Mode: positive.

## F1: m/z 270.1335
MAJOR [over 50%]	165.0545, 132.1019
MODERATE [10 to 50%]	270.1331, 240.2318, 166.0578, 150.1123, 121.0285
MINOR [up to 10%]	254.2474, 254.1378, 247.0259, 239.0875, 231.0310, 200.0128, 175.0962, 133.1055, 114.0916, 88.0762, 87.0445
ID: Likely formula C13H19NO5 ([M+H]+, ion C13H20NO5+). Likely class: Benzene and substituted derivatives. RT 0.7 min.
Peak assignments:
- m/z 88.0762 C4H10NO+
- m/z 114.0916 C6H12NO+
- m/z 121.0285 C7H5O2+
- m/z 132.1019 C6H14NO2+
- m/z 150.1123 C6H16NO3+
- m/z 165.0545 C9H9O3+
- m/z 175.0962 C8H15O4+ (C5H5NO lost)
- m/z 270.1331 precursor
Candidates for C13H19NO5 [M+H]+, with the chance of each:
- 2-[bis(2-hydroxyethyl)amino]ethyl 2-hydroxybenzoate, O=C(OCCN(CCO)CCO)c1ccccc1O 0.30
- O=C(OCCN(CCO)CCO)c1ccc(O)cc1 (in silico) 0.09
- other 0.61

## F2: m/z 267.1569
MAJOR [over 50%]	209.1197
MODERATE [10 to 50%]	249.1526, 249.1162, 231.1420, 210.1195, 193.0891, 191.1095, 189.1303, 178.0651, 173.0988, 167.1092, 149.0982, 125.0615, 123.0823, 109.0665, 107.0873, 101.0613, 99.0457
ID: Not annotated. RT 2.1 min.

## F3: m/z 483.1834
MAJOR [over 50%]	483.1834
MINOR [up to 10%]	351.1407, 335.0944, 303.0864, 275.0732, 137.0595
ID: Likely formula C21H32O11 ([M+Na]+, ion C21H32NaO11+). RT 2.2 min.
Peak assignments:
- m/z 137.0595 C8H9O2+
- m/z 275.0732 C9H16NaO8+
- m/z 335.0944 C11H20NaO10+
- m/z 351.1407 C16H24NaO7+
- m/z 483.1834 precursor

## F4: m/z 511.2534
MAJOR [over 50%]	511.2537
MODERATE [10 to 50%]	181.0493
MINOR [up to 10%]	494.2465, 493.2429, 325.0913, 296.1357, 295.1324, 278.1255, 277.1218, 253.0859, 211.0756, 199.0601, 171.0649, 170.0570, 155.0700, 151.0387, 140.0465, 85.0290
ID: Level 4: C26H39O10+. RT 2.5 min.
Peak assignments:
- m/z 151.0387 C8H7O3+
- m/z 155.0700 C8H11O3+
- m/z 181.0493 C9H9O4+
- m/z 199.0601 C9H11O5+
- m/z 277.1218 C19H17O2+
- m/z 325.0913 C15H17O8+
- m/z 493.2429 C26H37O9+ (H2O lost)
- m/z 511.2537 precursor

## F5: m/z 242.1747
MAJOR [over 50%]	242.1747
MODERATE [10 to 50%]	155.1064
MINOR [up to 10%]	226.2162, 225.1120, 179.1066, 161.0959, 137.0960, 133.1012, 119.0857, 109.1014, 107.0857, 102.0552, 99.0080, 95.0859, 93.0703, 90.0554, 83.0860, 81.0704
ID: The ion is C13H24NO3+. RT 3.2 min.
Peak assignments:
- m/z 81.0704 C6H9+
- m/z 83.0860 C6H11+
- m/z 90.0554 C3H8NO2+
- m/z 93.0703 C7H9+
- m/z 95.0859 C7H11+
- m/z 99.0080 C4H3O3+
- m/z 102.0552 C4H8NO2+
- m/z 107.0857 C8H11+
- m/z 109.1014 C8H13+
- m/z 119.0857 C9H11+
- m/z 133.1012 C10H13+
- m/z 137.0960 C9H13O+
- m/z 155.1064 C9H15O2+ (C4H9NO lost)
- m/z 161.0959 C11H13O+ (C2H11NO2 lost)
- m/z 179.1066 C11H15O2+ (C2H9NO lost)
- m/z 242.1747 precursor

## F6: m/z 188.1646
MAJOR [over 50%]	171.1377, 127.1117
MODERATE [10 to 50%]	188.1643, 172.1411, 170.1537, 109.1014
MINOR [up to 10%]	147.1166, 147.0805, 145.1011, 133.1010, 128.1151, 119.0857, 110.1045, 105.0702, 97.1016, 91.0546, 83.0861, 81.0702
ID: Likely formula C10H21NO2 ([M+H]+, ion C10H22NO2+). RT 3.3 min.
Peak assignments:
- m/z 109.1014 C8H13+ (C2H9NO2 lost)
- m/z 127.1117 C8H15O+ (C2H7NO lost)
- m/z 170.1537 C10H20NO+ (H2O lost)
- m/z 171.1377 C10H19O2+ (NH3 lost)
- m/z 188.1643 precursor
Candidates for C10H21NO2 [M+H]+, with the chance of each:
- NAE 8:0, CCCCCCCC(=O)NCCO 0.35
- 2-aminoethyl octanoate, CCCCCCCC(=O)OCCN (in silico) 0.04
- other 0.61

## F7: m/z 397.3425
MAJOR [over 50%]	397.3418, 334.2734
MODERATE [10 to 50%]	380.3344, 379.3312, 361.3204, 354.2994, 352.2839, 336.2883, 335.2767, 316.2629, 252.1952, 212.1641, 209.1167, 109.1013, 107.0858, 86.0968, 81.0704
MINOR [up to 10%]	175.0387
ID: Ion formula probably C23H45N2O3+. RT 3.9 min.
Peak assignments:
- m/z 81.0704 C6H9+
- m/z 86.0968 C5H12N+
- m/z 107.0858 C8H11+
- m/z 109.1013 C8H13+
- m/z 209.1167 C12H17O3+
- m/z 212.1641 C12H22NO2+
- m/z 252.1952 C15H26NO2+
- m/z 316.2629 C21H34NO+ (C2H11NO2 lost)
- m/z 334.2734 C21H36NO2+ (C2H9NO lost)
- m/z 352.2839 C21H38NO3+ (C2H7N lost)
- m/z 379.3312 C23H43N2O2+ (H2O lost)
- m/z 397.3418 precursor

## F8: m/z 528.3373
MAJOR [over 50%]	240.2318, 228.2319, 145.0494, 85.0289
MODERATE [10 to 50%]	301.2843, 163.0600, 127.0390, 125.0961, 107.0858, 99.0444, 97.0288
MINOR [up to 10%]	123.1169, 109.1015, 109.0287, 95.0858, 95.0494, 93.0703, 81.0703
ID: The ion is C24H50NO11+. RT 4.4 min.
Peak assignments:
- m/z 81.0703 C6H9+
- m/z 85.0289 C4H5O2+
- m/z 93.0703 C7H9+
- m/z 95.0494 C6H7O+
- m/z 95.0858 C7H11+
- m/z 97.0288 C5H5O2+
- m/z 99.0444 C5H7O2+
- m/z 107.0858 C8H11+
- m/z 109.0287 C6H5O2+
- m/z 109.1015 C8H13+
- m/z 123.1169 C9H15+
- m/z 125.0961 C8H13O+
- m/z 127.0390 C6H7O3+
- m/z 145.0494 C6H9O4+
- m/z 163.0600 C6H11O5+
- m/z 228.2319 C14H30NO+
- m/z 240.2318 C15H30NO+

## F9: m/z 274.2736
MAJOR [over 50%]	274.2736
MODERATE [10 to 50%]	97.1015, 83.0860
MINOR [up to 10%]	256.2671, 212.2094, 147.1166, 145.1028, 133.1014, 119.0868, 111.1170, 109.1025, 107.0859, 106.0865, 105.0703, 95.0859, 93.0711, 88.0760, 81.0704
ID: The ion is C16H36NO2+. RT 4.5 min.
Peak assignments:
- m/z 81.0704 C6H9+
- m/z 83.0860 C6H11+
- m/z 88.0760 C4H10NO+
- m/z 95.0859 C7H11+
- m/z 97.1015 C7H13+
- m/z 106.0865 C4H12NO2+
- m/z 107.0859 C8H11+
- m/z 111.1170 C8H15+
- m/z 274.2736 precursor

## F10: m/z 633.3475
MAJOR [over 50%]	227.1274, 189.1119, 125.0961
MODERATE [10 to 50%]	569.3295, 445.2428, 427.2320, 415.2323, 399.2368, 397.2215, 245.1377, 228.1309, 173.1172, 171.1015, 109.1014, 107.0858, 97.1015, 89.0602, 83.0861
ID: Ion formula probably C31H53O13+. This ion alone may not settle the call. RT 4.7 min.
Peak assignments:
- m/z 83.0861 C6H11+
- m/z 89.0602 C4H9O2+
- m/z 97.1015 C7H13+
- m/z 107.0858 C8H11+
- m/z 109.1014 C8H13+
- m/z 125.0961 C8H13O+
- m/z 171.1015 C9H15O3+
- m/z 173.1172 C9H17O3+
- m/z 189.1119 C9H17O4+
- m/z 227.1274 C12H19O4+
- m/z 245.1377 C12H21O5+
- m/z 397.2215 C21H33O7+
- m/z 399.2368 C21H35O7+
- m/z 415.2323 C21H35O8+
- m/z 427.2320 C22H35O8+
- m/z 445.2428 C22H37O9+

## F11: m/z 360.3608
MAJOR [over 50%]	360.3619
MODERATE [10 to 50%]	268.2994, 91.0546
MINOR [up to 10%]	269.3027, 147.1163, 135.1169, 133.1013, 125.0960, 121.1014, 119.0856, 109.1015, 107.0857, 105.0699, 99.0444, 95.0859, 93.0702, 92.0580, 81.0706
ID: Cetalkonium, CCCCCCCCCCCCCCCC[N+](C)(C)Cc1ccccc1 or a close isomer (C25H46N, [M]+). RT 4.8 min.
Peak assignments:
- m/z 91.0546 C7H7+
- m/z 119.0856 C9H11+
- m/z 268.2994 C18H38N+ (C7H8 lost)
- m/z 360.3619 precursor
Candidates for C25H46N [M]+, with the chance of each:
- Cetalkonium, CCCCCCCCCCCCCCCC[N+](C)(C)Cc1ccccc1 0.47
- other 0.53

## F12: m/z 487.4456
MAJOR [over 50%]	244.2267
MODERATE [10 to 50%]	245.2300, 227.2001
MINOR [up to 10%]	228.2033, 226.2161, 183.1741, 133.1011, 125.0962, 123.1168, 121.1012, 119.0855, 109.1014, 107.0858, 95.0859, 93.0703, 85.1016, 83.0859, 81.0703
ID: The ion is C28H59N2O4+. RT 5.0 min.
Peak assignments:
- m/z 95.0859 C7H11+
- m/z 227.2001 C14H27O2+
- m/z 244.2267 C14H30NO2+

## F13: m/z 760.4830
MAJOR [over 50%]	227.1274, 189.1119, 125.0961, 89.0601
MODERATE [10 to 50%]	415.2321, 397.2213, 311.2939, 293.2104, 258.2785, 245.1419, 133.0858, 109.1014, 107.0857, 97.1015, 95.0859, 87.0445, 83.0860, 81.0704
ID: Likely formula C39H66O13 ([M+NH4]+, ion C39H70NO13+). RT 5.2 min.
Peak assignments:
- m/z 81.0704 C6H9+
- m/z 83.0860 C6H11+
- m/z 87.0445 C4H7O2+
- m/z 89.0601 C4H9O2+
- m/z 95.0859 C7H11+
- m/z 97.1015 C7H13+
- m/z 107.0857 C8H11+
- m/z 109.1014 C8H13+
- m/z 125.0961 C8H13O+
- m/z 133.0858 C6H13O3+
- m/z 189.1119 C9H17O4+
- m/z 227.1274 C12H19O4+
- m/z 245.1419 C15H19NO2+•
- m/z 258.2785 C16H36NO+
- m/z 293.2104 C18H29O3+
- m/z 311.2939 C20H39O2+
- m/z 397.2213 C21H33O7+
- m/z 415.2321 C21H35O8+

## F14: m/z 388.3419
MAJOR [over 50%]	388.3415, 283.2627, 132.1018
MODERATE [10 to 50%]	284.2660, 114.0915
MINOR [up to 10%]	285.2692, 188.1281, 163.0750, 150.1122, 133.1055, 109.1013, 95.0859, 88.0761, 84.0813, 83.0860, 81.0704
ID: The ion is C22H46NO4+. Likely class: Fatty Acyls. RT 5.4 min.
Peak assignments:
- m/z 88.0761 C4H10NO+
- m/z 114.0915 C6H12NO+
- m/z 132.1018 C6H14NO2+
- m/z 150.1122 C6H16NO3+
- m/z 283.2627 C18H35O2+
- m/z 388.3415 precursor

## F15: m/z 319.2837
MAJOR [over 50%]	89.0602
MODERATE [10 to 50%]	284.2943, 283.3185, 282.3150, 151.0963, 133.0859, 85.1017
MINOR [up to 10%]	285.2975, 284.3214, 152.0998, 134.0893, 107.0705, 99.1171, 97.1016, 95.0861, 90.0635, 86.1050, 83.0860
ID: Likely formula C18H38O4 ([M+H]+, ion C18H39O4+). Likely class: Organooxygen compounds. RT 5.4 min.
Peak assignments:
- m/z 85.1017 C6H13+
- m/z 107.0705 C4H11O3+
- m/z 151.0963 C6H15O4+
Candidates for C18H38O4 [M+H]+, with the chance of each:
- Triethylene Glycol Monododecyl Ether, CCCCCCCCCCCCOCCOCCOCCO 0.22
- other 0.78

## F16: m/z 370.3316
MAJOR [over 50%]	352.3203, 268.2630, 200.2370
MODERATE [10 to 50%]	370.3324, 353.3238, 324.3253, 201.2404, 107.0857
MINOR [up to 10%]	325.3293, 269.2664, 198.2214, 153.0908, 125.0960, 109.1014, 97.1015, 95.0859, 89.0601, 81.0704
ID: Likely formula C22H43NO3 ([M+H]+, ion C22H44NO3+). Likely class: Fatty Acyls. RT 5.7 min.
Peak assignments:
- m/z 81.0704 C6H9+
- m/z 95.0859 C7H11+
- m/z 97.1015 C7H13+
- m/z 107.0857 C8H11+
- m/z 109.1014 C8H13+
- m/z 125.0960 C8H13O+
- m/z 153.0908 C9H13O2+
- m/z 198.2214 C13H28N+
- m/z 200.2370 C13H30N+
- m/z 268.2630 C17H34NO+
- m/z 324.3253 C21H42NO+ (CH2O2 lost)
- m/z 352.3203 C22H42NO2+ (H2O lost)
- m/z 370.3324 precursor

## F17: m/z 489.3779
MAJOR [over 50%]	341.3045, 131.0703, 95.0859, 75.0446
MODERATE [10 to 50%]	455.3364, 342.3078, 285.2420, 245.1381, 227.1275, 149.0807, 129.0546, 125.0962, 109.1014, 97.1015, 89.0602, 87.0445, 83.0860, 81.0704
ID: The ion is C27H53O7+. Likely class: Glycerolipids. RT 5.7 min.
Peak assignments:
- m/z 75.0446 C3H7O2+
- m/z 81.0704 C6H9+
- m/z 83.0860 C6H11+
- m/z 87.0445 C4H7O2+
- m/z 95.0859 C7H11+
- m/z 97.1015 C7H13+
- m/z 109.1014 C8H13+
- m/z 125.0962 C8H13O+
- m/z 129.0546 C6H9O3+
- m/z 131.0703 C6H11O3+
- m/z 149.0807 C6H13O4+
- m/z 227.1275 C12H19O4+
- m/z 245.1381 C12H21O5+
- m/z 285.2420 C17H33O3+
- m/z 341.3045 C21H41O3+
- m/z 455.3364 C26H47O6+ (CH6O lost)

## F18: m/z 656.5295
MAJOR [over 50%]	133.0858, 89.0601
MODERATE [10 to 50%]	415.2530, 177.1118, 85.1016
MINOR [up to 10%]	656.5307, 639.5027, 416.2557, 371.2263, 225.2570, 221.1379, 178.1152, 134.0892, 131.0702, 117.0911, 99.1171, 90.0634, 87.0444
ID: Level 3: related to the [M+NH4]+ ion of Polidocanol, CCCCCCCCCCCCOCCOCCOCCOCCOCCOCCOCCOCCOCCO, with +C4H8 (+56.0626 Da). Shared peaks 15, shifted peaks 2. Formula C34H70O10, [M+NH4]+. Treat the relationship as a lead only. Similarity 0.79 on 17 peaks. RT 6.0 min.
Peak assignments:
- m/z 85.1016 C6H13+
- m/z 87.0444 C4H7O2+
- m/z 99.1171 C7H15+
- m/z 117.0911 C6H13O2+
- m/z 131.0702 C6H11O3+
- m/z 225.2570 C16H33+
- m/z 415.2530 C18H39O10+
- m/z 639.5027 C34H71O10+ (NH3 lost)
- m/z 656.5307 precursor

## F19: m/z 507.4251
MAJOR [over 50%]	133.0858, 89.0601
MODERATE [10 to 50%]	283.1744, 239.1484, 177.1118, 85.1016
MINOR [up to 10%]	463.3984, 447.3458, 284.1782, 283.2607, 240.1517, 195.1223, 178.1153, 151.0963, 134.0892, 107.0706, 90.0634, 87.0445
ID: Likely formula C28H58O7 ([M+H]+, ion C28H59O7+). Likely class: Organooxygen compounds. RT 6.0 min.
Peak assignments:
- m/z 85.1016 C6H13+
- m/z 87.0445 C4H7O2+
- m/z 195.1223 C8H19O5+
- m/z 239.1484 C10H23O6+
- m/z 283.1744 C12H27O7+
- m/z 463.3984 C26H55O6+ (C2H4O lost)
Candidates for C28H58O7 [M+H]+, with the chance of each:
- CCCCCCCCCCCCCCCCOCCOCCOCCOCCOCCOCCO 0.44
- other 0.56

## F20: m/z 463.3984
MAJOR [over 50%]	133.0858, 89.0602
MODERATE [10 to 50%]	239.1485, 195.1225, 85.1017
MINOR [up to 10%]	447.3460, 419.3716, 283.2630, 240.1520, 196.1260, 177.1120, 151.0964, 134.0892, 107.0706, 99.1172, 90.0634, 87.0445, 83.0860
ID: The ion is C26H55O6+. Likely class: Organooxygen compounds. RT 6.0 min.
Peak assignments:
- m/z 85.1017 C6H13+
- m/z 87.0445 C4H7O2+
- m/z 151.0964 C6H15O4+
- m/z 195.1225 C8H19O5+
- m/z 239.1485 C10H23O6+

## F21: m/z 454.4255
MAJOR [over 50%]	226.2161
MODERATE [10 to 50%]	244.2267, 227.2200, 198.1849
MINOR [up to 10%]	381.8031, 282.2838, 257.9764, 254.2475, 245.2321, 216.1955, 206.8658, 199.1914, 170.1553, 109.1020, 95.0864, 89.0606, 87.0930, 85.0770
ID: Likely formula C28H55NO3 ([M+H]+, ion C28H56NO3+). Likely class: Fatty Acyls. RT 6.7 min.
Peak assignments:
- m/z 198.1849 C12H24NO+
- m/z 216.1955 C12H26NO2+
- m/z 226.2161 C14H28NO+
- m/z 244.2267 C14H30NO2+
- m/z 254.2475 C16H32NO+
Candidates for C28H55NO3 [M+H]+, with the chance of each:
- CCCCCCCCCCCCCC(=O)OCCNC(=O)CCCCCCCCCCC (in silico) 0.16
- N-dodecanoyl-N-(2-hydroxyethyl)tetradecanamide, CCCCCCCCCCCCCC(=O)N(CCO)C(=O)CCCCCCCCCCC 0.04
- other 0.80

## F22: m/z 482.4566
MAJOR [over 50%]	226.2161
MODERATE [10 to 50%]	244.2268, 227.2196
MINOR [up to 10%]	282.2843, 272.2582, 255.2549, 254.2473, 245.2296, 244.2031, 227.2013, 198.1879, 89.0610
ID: The ion is C30H60NO3+. RT 7.3 min.
Peak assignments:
- m/z 226.2161 C14H28NO+
- m/z 244.2268 C14H30NO2+
- m/z 254.2473 C16H32NO+

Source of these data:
Listed for the study as a whole: Homo sapiens, environmental samples
MS platform: Orbitrap (Q-Exactive)
Preparation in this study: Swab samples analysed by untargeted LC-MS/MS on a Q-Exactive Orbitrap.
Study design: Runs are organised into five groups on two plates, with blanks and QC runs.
Material: swab
Repository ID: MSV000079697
